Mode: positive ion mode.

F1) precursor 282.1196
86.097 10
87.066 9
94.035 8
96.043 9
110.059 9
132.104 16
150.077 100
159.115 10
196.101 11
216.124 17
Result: The ion is C11H16N5O4+. Retention 0.5 min.
Fragment ions: 86.097: C5H12N+ loss of C6H4N4O4; 150.077: C6H8N5+ loss of C5H8O4

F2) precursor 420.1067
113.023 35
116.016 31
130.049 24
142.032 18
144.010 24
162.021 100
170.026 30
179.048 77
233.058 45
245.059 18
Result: Ion C15H22N3O9S+, likely [M+H]+ of C15H21N3O9S; structure open. Likely class: Carboxylic acids and derivatives. Retention 1.5 min.
Fragment ions: 113.023: C5H5O3+; 116.016: C4H6NOS+; 130.049: C5H8NO3+; 142.032: C6H8NOS+; 144.010: C5H6NO2S+; 162.021: C5H8NO3S+; 170.026: C7H8NO2S+; 233.058: C8H13N2O4S+ loss of C7H9NO5; 245.059: C9H13N2O4S+ loss of C6H9NO5

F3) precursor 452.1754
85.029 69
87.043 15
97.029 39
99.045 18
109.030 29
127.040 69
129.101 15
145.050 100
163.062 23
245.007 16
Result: The ion is C18H30NO12+. Retention 1.6 min.
Fragment ions: 85.029: C4H5O2+; 87.043: C4H7O2+; 97.029: C5H5O2+; 145.050: C6H9O4+; 163.062: C9H9NO2+•

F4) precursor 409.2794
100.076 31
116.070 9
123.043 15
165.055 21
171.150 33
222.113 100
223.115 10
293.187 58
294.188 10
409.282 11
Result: Ion C21H37N4O4+, likely [M+H]+ of C21H36N4O4; structure open. Retention 1.8 min.
Chance of each structure for C21H36N4O4 [M+H]+: CC(=O)NCCCNCCCCNCCCNC(=O)CCc1ccc(O)c(O)c1 (in silico), p=0.20; CC(=O)NCCCNCCCCN(CCCN)C(=O)CCc1ccc(O)c(O)c1 (in silico), p=0.03; not listed, p=0.77
Fragment ions: 100.076: C5H10NO+; 116.070: C5H10NO2+; 123.043: C5H5N3O+•; 165.055: C9H9O3+; 222.113: C12H16NO3+ loss of C9H21N3O; 293.187: C16H25N2O3+ loss of C5H12N2O; 409.282: precursor

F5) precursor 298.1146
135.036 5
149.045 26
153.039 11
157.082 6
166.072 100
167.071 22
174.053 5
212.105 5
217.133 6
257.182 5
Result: The ion is C11H16N5O5+. Retention 2.2 min.
Fragment ions: 166.072: C6H8N5O+ loss of C5H8O4

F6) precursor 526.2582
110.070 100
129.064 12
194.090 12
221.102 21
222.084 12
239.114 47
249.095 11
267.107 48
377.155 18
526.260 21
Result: Ion C22H36N7O8+, likely [M+H]+ of C22H35N7O8; structure open. Retention 2.9 min.
Chance of each structure for C22H35N7O8 [M+H]+: CC(C)CC(NC(=O)C(CCC(N)=O)NC(=O)C(CCC(=O)O)NC(=O)C(N)Cc1cnc[nH]1)C(=O)O (in silico), p=0.09; CCC(C)C(NC(=O)C(CCC(N)=O)NC(=O)C(CCC(=O)O)NC(=O)C(N)Cc1cnc[nH]1)C(=O)O (in silico), p=0.05; not listed, p=0.86
Fragment ions: 110.070: C5H8N3+; 377.155: C16H21N6O5+ loss of C6H15NO3; 526.260: precursor

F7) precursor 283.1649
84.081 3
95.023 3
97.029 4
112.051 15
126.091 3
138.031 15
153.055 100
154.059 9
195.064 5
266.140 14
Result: Ion C14H23N2O4+, likely [M+H]+ of C14H22N2O4; structure open. Retention 3.5 min.
Chance of each structure for C14H22N2O4 [M+H]+: COc1c(O)ccc(CCC(=O)NCCCCN)c1O (in silico), p=0.14; not listed, p=0.86
Fragment ions: 97.029: C5H5O2+ loss of C9H18N2O2; 138.031: C7H6O3+•; 153.055: C8H9O3+ loss of C6H14N2O; 195.064: C10H11O4+ loss of C4H12N2

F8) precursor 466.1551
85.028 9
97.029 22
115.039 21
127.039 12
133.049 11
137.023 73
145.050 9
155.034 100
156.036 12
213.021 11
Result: Ion C18H28NO13+, likely [M+NH4]+ of C18H24O13; structure open. Retention 3.8 min.
Fragment ions: 85.028: C4H5O2+; 97.029: C5H5O2+; 115.039: C5H7O3+; 127.039: C6H7O3+; 133.049: C5H9O4+; 137.023: C7H5O3+; 145.050: C6H9O4+; 155.034: C7H7O4+

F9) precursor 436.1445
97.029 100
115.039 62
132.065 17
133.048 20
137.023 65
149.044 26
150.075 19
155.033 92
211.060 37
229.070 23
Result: Ion C17H26NO12+, likely [M+NH4]+ of C17H22O12; structure open. Retention 4.1 min.
Fragment ions: 97.029: C5H5O2+; 115.039: C5H7O3+; 133.048: C5H9O4+; 137.023: C7H5O3+; 149.044: C5H9O5+; 150.075: C5H12NO4+; 155.033: C7H7O4+; 211.060: C10H11O5+; 229.070: C10H13O6+

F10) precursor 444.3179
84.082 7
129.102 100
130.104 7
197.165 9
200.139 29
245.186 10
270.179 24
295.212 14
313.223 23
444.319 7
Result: Ion C21H42N5O5+, likely [M+H]+ of C21H41N5O5; structure open. Retention 4.2 min.
Fragment ions: 84.082: C5H10N+; 197.165: C11H21N2O+; 200.139: C9H18N3O2+; 245.186: C12H25N2O3+ loss of C9H17N3O2; 270.179: C13H24N3O3+ loss of C8H18N2O2; 295.212: C15H27N4O2+ loss of C6H15NO3; 313.223: C15H29N4O3+ loss of C6H13NO2; 444.319: precursor

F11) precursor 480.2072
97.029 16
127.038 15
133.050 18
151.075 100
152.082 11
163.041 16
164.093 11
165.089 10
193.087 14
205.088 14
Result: Ion C20H34NO12+, likely [M+NH4]+ of C20H30O12; structure open. Retention 4.2 min.
Fragment ions: 133.050: C5H9O4+; 151.075: C9H11O2+; 193.087: C11H13O3+; 205.088: C15H11N+•

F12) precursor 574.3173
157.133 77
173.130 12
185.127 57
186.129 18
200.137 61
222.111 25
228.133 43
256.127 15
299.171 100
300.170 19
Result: Ion C24H44N7O9+, likely [M+H]+ of C24H43N7O9; structure open. Retention 4.4 min.
Fragment ions: 157.133: C8H17N2O+; 300.170: C17H22N3O2+

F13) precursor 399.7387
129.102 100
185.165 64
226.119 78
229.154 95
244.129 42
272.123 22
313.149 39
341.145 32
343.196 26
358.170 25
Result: No annotation. Retention 4.4 min.

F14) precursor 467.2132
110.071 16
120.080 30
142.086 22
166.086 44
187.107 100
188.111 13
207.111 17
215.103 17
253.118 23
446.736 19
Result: Ion C21H31N4O8+, likely [M+H]+ of C21H30N4O8; structure open. Retention 4.6 min.
Chance of each structure for C21H30N4O8 [M+H]+: CC(C)C(NC(=O)C(N)CC(=O)O)C(=O)NC(CO)C(=O)NC(Cc1ccccc1)C(=O)O (in silico), p=0.17; O=CNC(CCCCNCC(=O)O)C(=O)NC(CO)C(=O)NC(Cc1ccccc1)C(=O)O (in silico), p=0.03; not listed, p=0.80
Fragment ions: 110.071: C5H8N3+; 120.080: C8H10N+; 142.086: C7H12NO2+; 166.086: C9H12NO2+; 187.107: C8H15N2O3+; 215.103: C9H15N2O4+; 253.118: C12H17N2O4+

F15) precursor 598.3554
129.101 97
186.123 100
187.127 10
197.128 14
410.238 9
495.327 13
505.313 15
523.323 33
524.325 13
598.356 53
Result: Ion C27H48N7O8+, likely [M+H]+ of C27H47N7O8; structure open. Retention 4.7 min.
Fragment ions: 186.123: C8H16N3O2+; 197.128: C10H17N2O2+; 410.238: C19H32N5O5+ loss of C8H16N2O3; 495.327: C24H43N6O5+ loss of C3H5NO3; 505.313: C25H41N6O5+ loss of C2H7NO3; 523.323: C25H43N6O6+ loss of C2H5NO2; 598.356: precursor

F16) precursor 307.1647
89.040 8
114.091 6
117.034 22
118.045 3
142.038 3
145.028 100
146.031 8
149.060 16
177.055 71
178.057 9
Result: Formula C16H22N2O4, ion [M+H]+. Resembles N-(4-acetamidobutyl)-3-(4-hydroxy-3-methoxyphenyl)prop-2-enamide (COc1cc(C=CC(=O)NCCCCNC(C)=O)ccc1O) but not peak for peak; possibly an isomer. Retention 4.9 min.
Fragment ions: 114.091: C6H12NO+ loss of C10H11NO3; 117.034: C8H5O+ loss of C8H18N2O3; 145.028: C9H5O2+ loss of C7H18N2O2; 149.060: C9H9O2+ loss of C7H14N2O2; 177.055: C10H9O3+ loss of C6H14N2O

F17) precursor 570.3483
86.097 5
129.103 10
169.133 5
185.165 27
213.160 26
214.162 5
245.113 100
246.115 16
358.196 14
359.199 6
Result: Ion C27H48N5O8+, likely [M+H]+ of C27H47N5O8; structure open. Retention 4.9 min.
Fragment ions: 86.097: C5H12N+; 169.133: C9H17N2O+; 185.165: C10H21N2O+; 213.160: C11H21N2O2+; 245.113: C10H17N2O5+; 358.196: C16H28N3O6+

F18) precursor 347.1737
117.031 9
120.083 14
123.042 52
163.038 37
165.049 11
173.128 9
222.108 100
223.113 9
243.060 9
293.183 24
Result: Not annotated. Retention 5.0 min.

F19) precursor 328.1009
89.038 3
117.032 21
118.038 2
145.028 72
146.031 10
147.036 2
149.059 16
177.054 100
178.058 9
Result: Putatively feruloyl malate (C14H14O8, [M+NH4]+): COc1cc(C=CC(=O)OC(CC(=O)O)C(=O)O)ccc1O Isomers are not excluded. Retention 5.1 min.
Fragment ions: 89.038: C7H5+; 145.028: C9H5O2+ loss of C5H13NO6; 149.059: C9H9O2+ from *C=Cc1ccc(O)c(OC)c1; 177.054: C10H9O3+ feruloyl acylium

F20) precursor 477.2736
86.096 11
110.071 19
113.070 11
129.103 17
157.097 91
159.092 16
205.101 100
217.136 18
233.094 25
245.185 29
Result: Ion C21H41N4O6S+, likely [M+H]+ of C21H40N4O6S; structure open. Retention 5.2 min.
Fragment ions: 86.096: C5H12N+; 110.071: C5H8N3+; 113.070: C5H9N2O+; 157.097: C7H13N2O2+; 159.092: C10H11N2+; 217.136: C10H21N2OS+; 245.185: C12H25N2O3+

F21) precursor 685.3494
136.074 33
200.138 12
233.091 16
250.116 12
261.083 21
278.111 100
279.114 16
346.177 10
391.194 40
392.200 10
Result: Ion C34H49N6O9+, likely [M+H]+ of C34H48N6O9; structure open. Retention 5.3 min.
Fragment ions: 136.074: C6H8N4+•; 200.138: C9H18N3O2+; 261.083: C8H13N4O6+; 346.177: C18H24N3O4+

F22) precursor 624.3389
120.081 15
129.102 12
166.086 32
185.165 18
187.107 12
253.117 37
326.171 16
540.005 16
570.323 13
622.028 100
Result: Not annotated. Retention 5.4 min.

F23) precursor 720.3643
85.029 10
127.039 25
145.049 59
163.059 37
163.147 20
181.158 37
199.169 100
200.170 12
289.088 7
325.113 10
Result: Ion C30H58NO18+, likely [M+NH4]+ of C30H54O18; structure open. Retention 5.6 min.
Fragment ions: 85.029: C4H5O2+; 127.039: C6H7O3+; 145.049: C6H9O4+; 163.059: C6H11O5+; 163.147: C12H19+; 181.158: C12H21O+; 199.169: C12H23O2+; 325.113: C12H21O10+

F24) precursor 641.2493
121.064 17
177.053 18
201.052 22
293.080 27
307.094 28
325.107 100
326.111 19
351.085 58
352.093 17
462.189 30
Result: Ion C36H37N2O9+, likely [M+H]+ of C36H36N2O9; structure open. Likely class: 2-arylbenzofuran flavonoids. Retention 6.3 min.
Chance of each structure for C36H36N2O9 [M+H]+: COc1cc(C2Oc3c(OC)cc(C=CC(=O)NCCc4ccc(O)cc4)cc3C2C(=O)NCC(O)c2ccc(O)cc2)ccc1O (in silico), p=0.15; not listed, p=0.85
Fragment ions: 121.064: C8H9O+; 293.080: C18H13O4+; 307.094: C14H15N2O6+; 325.107: C19H17O5+; 351.085: C20H15O6+; 352.093: C20H16O6+•; 462.189: C27H28NO6+ loss of C9H9NO3

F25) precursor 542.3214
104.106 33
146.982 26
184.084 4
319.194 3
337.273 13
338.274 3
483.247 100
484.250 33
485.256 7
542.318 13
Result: Ion C26H50NNaO7P+, likely [M+Na]+ of C26H50NO7P; structure open. Retention 8.5 min.
Fragment ions: 104.106: C5H14NO+; 146.982: C2H5NaO4P+; 337.273: C21H37O3+; 483.247: C23H41NaO7P+ loss of C3H9N; 542.318: precursor

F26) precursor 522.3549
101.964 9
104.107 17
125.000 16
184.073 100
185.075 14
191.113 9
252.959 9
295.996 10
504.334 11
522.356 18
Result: LPC 18:1, C26H52NO7P, [M+H]+; lysophosphatidylcholine by its class-specific fragments. Retention 8.9 min.
Fragment ions: 104.107: C5H14NO+; 125.000: C2H6O4P+; 184.073: C5H15NO4P+; 522.356: precursor

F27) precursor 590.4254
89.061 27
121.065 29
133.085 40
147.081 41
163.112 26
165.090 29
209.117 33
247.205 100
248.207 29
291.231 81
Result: The ion is C31H60NO9+. Retention 9.5 min.
Fragment ions: 121.065: C8H9O+; 147.081: C10H11O+; 163.112: C11H15O+; 165.090: C10H13O2+; 209.117: C12H17O3+; 247.205: C17H27O+; 291.231: C19H31O2+

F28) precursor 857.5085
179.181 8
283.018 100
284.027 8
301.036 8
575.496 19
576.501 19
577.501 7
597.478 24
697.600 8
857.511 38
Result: Ion C43H79NaO13P+, likely [M+Na]+ of C43H79O13P; structure open. Retention 12.6 min.
Fragment ions: 283.018: C6H13NaO9P+; 857.511: precursor

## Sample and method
Sample origin: Solanum tuberosum
Mass spectrometer: maXis Impact
Strain: Russet Burbank
Method: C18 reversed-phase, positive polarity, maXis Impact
Flesh color: White
Treatment: Steamed
Material: potato tuber
Dataset: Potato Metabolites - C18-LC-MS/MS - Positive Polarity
